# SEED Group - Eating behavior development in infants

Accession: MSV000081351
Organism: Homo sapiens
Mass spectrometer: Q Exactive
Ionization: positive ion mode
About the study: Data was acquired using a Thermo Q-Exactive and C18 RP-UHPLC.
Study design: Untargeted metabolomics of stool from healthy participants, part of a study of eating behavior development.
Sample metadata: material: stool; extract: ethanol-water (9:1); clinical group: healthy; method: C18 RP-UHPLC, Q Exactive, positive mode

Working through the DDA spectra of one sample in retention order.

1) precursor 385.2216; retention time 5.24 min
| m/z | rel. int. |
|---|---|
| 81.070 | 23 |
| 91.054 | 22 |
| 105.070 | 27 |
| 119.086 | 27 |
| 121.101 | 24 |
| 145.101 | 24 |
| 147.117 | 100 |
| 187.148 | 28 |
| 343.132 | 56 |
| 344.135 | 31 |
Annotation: Peaks explained: 187.148 C14H19+, 147.117 C11H15+. Ion C20H33O7+, likely [M+H]+ of C20H32O7; structure open. Confidence 0.93.

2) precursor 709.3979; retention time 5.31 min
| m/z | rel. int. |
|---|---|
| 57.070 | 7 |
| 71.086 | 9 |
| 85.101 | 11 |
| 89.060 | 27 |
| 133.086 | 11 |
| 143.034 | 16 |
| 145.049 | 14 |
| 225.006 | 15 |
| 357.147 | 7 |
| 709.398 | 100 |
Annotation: Ion C32H62NaO15+, likely [M+Na]+ of C32H62O15; structure open. Class: Carboxylic acids and derivatives. This ion alone may not settle the call. Confidence 0.92.

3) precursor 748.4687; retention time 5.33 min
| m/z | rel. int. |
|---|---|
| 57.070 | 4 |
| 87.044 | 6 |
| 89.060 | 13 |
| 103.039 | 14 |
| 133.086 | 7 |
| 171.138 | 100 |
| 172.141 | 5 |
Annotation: Fragments: 171.138 C10H19O2+, 103.039 C4H7O3+, 89.060 C4H9O2+, 87.044 C4H7O2+. Ion C34H70NO16+, likely [M+NH4]+ of C34H66O16; structure open. Class: Carboxylic acids and derivatives. Confidence 0.99.
Ranked candidates for C34H66O16 [M+NH4]+: 46% CCCCCCCC(=O)OCCOCCOCCOCCOCCOCCOCCOCCOCCOCCOCCOCCOCC(=O)O; 54% not listed

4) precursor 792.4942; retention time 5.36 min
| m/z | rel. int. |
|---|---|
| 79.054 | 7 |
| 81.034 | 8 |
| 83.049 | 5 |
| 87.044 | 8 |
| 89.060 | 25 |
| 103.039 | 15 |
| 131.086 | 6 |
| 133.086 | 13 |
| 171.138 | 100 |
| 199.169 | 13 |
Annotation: Fragments: 171.138 C10H19O2+, 103.039 C4H7O3+, 89.060 C4H9O2+. Ion C36H74NO17+, likely [M+NH4]+ of C36H70O17; structure open. Class: Carboxylic acids and derivatives. Confidence 0.98.
Ranked candidates for C36H70O17 [M+NH4]+: 10% CCCCCCCC(=O)OCCOCCOCCOCCOCCOCCOCCOCCOCCOCCOCCOCCOCCOCC(=O)O (in silico); 6% CC(C)(C)OC(=O)COCCOCCOCCOCCOCCOCCOCCOCCOCCOCCOCCOCCOCC(=O)OC(C)(C)C; 84% not listed

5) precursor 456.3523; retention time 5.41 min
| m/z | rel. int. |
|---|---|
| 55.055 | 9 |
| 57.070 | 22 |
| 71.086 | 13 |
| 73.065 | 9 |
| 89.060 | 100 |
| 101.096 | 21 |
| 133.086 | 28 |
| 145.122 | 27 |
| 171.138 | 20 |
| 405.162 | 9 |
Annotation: Ion C22H50NO8+, likely [M+NH4]+ of C22H46O8; structure open. Class: Organooxygen compounds. Confidence 0.92.
Ranked candidates for C22H46O8 [M+NH4]+: 37% CCCCCCCCOCCOCCOCCOCCOCCOCCOCCO; 6% CCCCC(CC)COCCOCCOCCOCCOCCOCCOCCO; 57% not listed

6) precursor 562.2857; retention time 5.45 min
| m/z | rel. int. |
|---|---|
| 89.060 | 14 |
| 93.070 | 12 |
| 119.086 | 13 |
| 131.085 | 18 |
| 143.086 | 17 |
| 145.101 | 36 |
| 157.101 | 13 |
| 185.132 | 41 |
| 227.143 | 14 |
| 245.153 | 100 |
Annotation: Ion C26H44NO12+, likely [M+NH4]+ of C26H40O12; structure open. Confidence 1.00.

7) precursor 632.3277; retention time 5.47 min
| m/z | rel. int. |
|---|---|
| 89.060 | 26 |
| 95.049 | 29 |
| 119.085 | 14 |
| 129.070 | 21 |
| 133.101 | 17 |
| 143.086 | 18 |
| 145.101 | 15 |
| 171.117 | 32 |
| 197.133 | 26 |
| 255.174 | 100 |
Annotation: Ion C30H50NO13+, likely [M+NH4]+ of C30H46O13; structure open. Confidence 0.96.

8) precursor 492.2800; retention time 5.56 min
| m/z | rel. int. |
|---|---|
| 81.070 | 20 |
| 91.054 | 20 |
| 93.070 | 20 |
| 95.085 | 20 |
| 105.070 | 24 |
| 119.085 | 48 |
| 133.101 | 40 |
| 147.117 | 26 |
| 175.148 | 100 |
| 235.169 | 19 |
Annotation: Peaks explained: 175.148 C13H19+, 119.085 C9H11+. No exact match. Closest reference: a known compound, CC(=CCC(COC1OC(CO)C(O)C(O)C1O)C(C)C(=O)O)CC1CC(C)C(=O)O1 ([M+NH4]+ 464.2490), shifted by +28.0313 (+C2H4). 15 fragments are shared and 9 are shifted. Ion C23H42NO10+, neutral C23H38O10. Treat the relationship as a lead only.

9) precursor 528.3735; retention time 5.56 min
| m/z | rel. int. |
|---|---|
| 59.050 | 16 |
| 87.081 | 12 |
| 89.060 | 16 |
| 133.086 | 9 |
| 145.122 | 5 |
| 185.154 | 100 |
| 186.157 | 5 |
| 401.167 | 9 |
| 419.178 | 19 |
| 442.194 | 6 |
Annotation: Ion C25H54NO10+, likely [M+NH4]+ of C25H50O10; structure open. Confidence 1.00.
Ranked candidates for C25H50O10 [M+NH4]+: 44% CCCCCCCCC(=O)OCCOCCOCCOCCOCCOCCOCCOCCO; 56% not listed

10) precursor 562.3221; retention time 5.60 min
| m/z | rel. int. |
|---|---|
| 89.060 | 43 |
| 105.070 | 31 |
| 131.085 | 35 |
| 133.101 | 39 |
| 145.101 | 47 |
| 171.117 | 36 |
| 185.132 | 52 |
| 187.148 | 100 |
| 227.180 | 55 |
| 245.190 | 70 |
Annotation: Ion C27H48NO11+, likely [M+NH4]+ of C27H44O11; structure open. Confidence 0.94.

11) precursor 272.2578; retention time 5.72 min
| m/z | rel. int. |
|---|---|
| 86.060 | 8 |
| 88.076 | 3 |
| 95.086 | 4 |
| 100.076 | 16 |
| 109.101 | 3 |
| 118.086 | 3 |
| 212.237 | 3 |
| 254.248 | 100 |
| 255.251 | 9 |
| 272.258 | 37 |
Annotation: Ion C16H34NO2+, likely [M+H]+ of C16H33NO2; structure open. Confidence 0.80.
Ranked candidates for C16H33NO2 [M+H]+: 11% CCCCCCCCCCCCN1CCOC(O)C1 (in silico); 89% not listed

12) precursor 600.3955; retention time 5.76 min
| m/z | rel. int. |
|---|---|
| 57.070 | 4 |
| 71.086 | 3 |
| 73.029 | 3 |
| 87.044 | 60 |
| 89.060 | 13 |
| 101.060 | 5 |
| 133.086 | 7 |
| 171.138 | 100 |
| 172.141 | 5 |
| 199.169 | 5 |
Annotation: Ion C28H58NO12+, likely [M+NH4]+ of C28H54O12; structure open. Class: Fatty Acyls. Confidence 0.93.
Ranked candidates for C28H54O12 [M+NH4]+: 10% CCCCCCCC(=O)OCCOCCOCCOCCOCCOCCOCCOCCOCCOC(C)=O; 9% CCCCCCCC(=O)OCCOCCOCCOCCOCCOCCOCCOCCOCCC(=O)OC; 5% CCCCC(CC)C(=O)OCCOCCOCCOCCOCCOCCOCCOCCOCCOC(C)=O; 76% not listed

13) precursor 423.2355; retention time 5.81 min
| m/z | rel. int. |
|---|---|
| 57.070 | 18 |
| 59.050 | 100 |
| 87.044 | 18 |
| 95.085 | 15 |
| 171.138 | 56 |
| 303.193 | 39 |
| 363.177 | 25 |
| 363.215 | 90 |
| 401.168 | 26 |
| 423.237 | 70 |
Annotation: Ion C21H36NaO7+, likely [M+Na]+ of C21H36O7; structure open. Confidence 0.92.

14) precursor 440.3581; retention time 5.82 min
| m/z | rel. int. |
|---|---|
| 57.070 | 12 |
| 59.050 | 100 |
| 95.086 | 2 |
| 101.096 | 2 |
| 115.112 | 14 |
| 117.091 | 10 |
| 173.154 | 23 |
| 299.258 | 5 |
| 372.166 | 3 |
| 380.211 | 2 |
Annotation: Ion C22H50NO7+, likely [M+NH4]+ of C22H46O7; structure open. Class: Organooxygen compounds. Confidence 0.96.
Ranked candidates for C22H46O7 [M+NH4]+: 9% CCCCOCC(C)OCC(C)OCC(C)OCC(C)OCC(C)OCC(C)O; 7% CCCCOC(C)COC(C)COC(C)COC(C)COC(C)COC(C)CO; 84% not listed

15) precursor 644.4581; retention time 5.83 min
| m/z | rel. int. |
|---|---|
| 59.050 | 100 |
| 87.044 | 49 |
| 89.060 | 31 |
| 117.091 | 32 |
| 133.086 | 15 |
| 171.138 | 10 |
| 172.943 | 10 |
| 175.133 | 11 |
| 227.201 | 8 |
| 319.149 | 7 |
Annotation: Ion C31H66NO12+, likely [M+NH4]+ of C31H62O12; structure open. Confidence 0.92.

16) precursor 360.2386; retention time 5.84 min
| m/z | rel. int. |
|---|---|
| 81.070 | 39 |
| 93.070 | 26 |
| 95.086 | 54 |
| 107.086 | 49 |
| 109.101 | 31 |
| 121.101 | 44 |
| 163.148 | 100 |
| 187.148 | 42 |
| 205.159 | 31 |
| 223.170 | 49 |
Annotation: Ion C18H34NO6+, likely [M+NH4]+ of C18H30O6; structure open. Confidence 0.99.

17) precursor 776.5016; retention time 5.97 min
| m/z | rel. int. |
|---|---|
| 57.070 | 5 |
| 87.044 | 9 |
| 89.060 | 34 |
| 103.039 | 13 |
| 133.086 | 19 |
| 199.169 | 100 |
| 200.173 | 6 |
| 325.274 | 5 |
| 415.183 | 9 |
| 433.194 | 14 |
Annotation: Ion C36H74NO16+, likely [M+NH4]+ of C36H70O16; structure open. Class: Carboxylic acids and derivatives. Confidence 0.95.
Ranked candidates for C36H70O16 [M+NH4]+: 45% CCCCCCCCCC(=O)OCCOCCOCCOCCOCCOCCOCCOCCOCCOCCOCCOCCOCC(=O)O; 5% CCCCCCCCCC(=O)OCCOC(=O)COCCOCCOCCOCCOCCOCCOCCOCCOCCOCCOCCO (in silico); 50% not listed

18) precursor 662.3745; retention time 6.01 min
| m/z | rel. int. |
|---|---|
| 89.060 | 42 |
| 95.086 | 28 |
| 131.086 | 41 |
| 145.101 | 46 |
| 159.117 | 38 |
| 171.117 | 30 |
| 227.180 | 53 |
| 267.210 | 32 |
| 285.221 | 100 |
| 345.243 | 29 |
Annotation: Ion C32H56NO13+, likely [M+NH4]+ of C32H52O13; structure open. Confidence 0.91.

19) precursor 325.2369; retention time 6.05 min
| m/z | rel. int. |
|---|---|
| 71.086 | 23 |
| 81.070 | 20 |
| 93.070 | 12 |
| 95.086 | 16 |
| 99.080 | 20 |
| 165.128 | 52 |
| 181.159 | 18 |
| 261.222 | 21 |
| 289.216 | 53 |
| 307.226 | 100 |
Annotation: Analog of FA 18:2;O; mass difference +27.9949, +CO. (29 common, 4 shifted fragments) Likely C19H32O4, observed as [M+H]+. The formula is firmer than the structure.

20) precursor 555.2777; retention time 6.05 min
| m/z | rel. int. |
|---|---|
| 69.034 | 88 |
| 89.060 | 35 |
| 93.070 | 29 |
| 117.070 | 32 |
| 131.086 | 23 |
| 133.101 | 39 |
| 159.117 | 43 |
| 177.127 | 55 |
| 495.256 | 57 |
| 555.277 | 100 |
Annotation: The ion is C26H44NaO11+. This ion alone may not settle the call. Confidence 0.91.

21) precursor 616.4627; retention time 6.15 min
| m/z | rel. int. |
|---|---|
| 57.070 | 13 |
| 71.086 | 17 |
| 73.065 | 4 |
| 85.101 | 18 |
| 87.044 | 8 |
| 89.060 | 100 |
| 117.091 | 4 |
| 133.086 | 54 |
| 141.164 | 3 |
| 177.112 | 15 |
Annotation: Fragments: 89.060 C4H9O2+, 87.044 C4H7O2+, 85.101 C6H13+, 73.065 C4H9O+, 71.086 C5H11+, 57.070 C4H9+. Ion C30H66NO11+, likely [M+NH4]+ of C30H62O11; structure open. Class: Organooxygen compounds. Confidence 0.99.
Ranked candidates for C30H62O11 [M+NH4]+: 46% CCCCCCCCCCOCCOCCOCCOCCOCCOCCOCCOCCOCCOCCO; 54% not listed

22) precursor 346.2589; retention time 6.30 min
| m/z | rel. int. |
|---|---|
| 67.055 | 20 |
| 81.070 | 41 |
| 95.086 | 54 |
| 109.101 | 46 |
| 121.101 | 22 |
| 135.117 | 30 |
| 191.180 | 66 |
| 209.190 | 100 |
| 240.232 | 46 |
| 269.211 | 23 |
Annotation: Assigned ions: 209.190 C14H25O+, 95.086 C7H11+. The ion is C18H36NO5+. Confidence 0.96.

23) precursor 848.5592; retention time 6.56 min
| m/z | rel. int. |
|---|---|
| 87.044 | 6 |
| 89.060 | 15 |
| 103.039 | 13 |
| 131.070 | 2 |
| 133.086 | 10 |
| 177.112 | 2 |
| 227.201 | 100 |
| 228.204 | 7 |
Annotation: Ion C40H82NO17+, likely [M+NH4]+ of C40H78O17; structure open. Class: Carboxylic acids and derivatives. Confidence 0.94.
Ranked candidates for C40H78O17 [M+NH4]+: 19% CCCCCCCCCCCC(=O)OCCOCCOCCOCCOCCOCCOCCOCCOCCOCCOCCOCCOCCOCC(=O)O (in silico); 81% not listed

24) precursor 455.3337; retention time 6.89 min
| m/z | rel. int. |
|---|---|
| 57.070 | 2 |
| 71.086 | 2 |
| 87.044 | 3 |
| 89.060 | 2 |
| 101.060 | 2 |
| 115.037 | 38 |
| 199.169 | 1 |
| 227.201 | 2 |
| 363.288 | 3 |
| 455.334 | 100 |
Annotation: Ion C24H48NaO6+, likely [M+Na]+ of C24H48O6; structure open. Confidence 0.95.

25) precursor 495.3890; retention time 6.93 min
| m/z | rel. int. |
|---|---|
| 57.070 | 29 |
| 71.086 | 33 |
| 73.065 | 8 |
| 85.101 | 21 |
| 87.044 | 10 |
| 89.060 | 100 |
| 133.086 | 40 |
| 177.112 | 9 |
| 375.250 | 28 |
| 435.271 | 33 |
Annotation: Ion C26H55O8+, likely [M+H]+ of C26H54O8; structure open. Class: Organooxygen compounds. Confidence 0.94.
Ranked candidates for C26H54O8 [M+H]+: 50% Dodecylheptaglycol, CCCCCCCCCCCCOCCOCCOCCOCCOCCOCCOCCO; 50% not listed

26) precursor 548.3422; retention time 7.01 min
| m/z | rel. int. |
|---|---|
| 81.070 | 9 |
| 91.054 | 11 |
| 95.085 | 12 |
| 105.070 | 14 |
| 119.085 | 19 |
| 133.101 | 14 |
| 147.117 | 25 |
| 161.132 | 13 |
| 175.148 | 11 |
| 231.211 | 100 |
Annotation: Fragments: 231.211 C17H27+, 147.117 C11H15+, 119.085 C9H11+, 105.070 C8H9+. Ion formula probably C27H50NO10+. Confidence 0.56.

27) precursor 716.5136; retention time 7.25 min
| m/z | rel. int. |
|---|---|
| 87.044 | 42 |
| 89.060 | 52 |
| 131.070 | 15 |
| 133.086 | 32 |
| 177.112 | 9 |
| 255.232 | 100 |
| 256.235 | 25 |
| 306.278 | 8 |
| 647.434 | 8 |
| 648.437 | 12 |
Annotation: Ion C35H74NO13+, likely [M+NH4]+ of C35H70O13; structure open. Confidence 0.98.

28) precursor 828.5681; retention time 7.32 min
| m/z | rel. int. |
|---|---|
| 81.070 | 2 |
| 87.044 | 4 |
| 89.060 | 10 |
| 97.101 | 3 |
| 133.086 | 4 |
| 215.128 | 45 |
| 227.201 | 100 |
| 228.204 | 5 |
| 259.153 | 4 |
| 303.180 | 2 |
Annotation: Ion C41H82NO15+, likely [M+NH4]+ of C41H78O15; structure open. Confidence 0.93.
Ranked candidates for C41H78O15 [M+NH4]+: 15% CCCCCCCCCCCC(=O)OCCOCCOCCOCCOCCOCCOCCOCCOCCOCCOC(=O)CCCCCCCC(=O)O (in silico); 85% not listed

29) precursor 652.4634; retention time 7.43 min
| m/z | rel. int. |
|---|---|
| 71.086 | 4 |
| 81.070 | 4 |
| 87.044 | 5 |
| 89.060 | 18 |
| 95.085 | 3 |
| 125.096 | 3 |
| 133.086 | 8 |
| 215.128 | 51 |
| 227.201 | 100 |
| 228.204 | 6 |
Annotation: Ion C33H66NO11+, likely [M+NH4]+ of C33H62O11; structure open. Class: Fatty Acyls. Confidence 0.92.
Ranked candidates for C33H62O11 [M+NH4]+: 14% CCCCCCCCCCCC(=O)OCCOCCOCCOCCOCCOCCOC(=O)CCCCCCCC(=O)O (in silico); 86% not listed

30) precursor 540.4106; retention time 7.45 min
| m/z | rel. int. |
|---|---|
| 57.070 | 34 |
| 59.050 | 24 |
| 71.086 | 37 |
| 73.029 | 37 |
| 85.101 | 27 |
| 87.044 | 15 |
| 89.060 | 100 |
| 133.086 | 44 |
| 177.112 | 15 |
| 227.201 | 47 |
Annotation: Ion C27H58NO9+, likely [M+NH4]+ of C27H54O9; structure open. Confidence 0.92.
Ranked candidates for C27H54O9 [M+NH4]+: 18% CCCCCCCCCCCCOCCOCCOCCOCCOCCOCCOCCOC=O (in silico); 82% not listed
